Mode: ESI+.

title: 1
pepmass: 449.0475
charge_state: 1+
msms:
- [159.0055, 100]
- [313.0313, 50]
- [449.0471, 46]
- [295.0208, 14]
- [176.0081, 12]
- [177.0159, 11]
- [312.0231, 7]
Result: Assigned ions: 313.0313 C14H10NaO7+, 295.0208 C14H8NaO6+, 177.0159 C7H6NaO4+, 159.0055 C7H4NaO3+. C21H14NaO10+; most likely C21H14O10 as [M+Na]+. No structure assigned.

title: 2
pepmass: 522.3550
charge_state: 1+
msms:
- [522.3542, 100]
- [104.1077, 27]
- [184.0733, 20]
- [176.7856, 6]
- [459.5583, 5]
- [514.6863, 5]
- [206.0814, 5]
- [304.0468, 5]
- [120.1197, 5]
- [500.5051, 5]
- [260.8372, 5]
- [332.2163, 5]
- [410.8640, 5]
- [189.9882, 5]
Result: Level 3: LPC 18:1 | C26H52NO7P | [M+H]+. Double-bond position and branching are not determined.

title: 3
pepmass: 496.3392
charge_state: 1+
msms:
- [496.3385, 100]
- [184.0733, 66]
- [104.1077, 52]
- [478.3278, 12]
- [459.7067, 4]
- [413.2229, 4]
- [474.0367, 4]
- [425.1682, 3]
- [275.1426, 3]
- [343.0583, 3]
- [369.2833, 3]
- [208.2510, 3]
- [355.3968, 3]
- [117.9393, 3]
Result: [M+H]+ of LPC 16:0, C24H50NO7P (rule-based lipid annotation).

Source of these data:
Species: Bathymodiolus puteoserpentis
Method: AP-MALDI imaging, DHB matrix, positive mode
Title: MetaboLights MTBLS805 - GNPS Spatial metabolomics of in situ, host-microbe interactions (On-tissue MALDI imaging MS/MS assay)
Keywords: GNPS Metabolomics MetaboLights
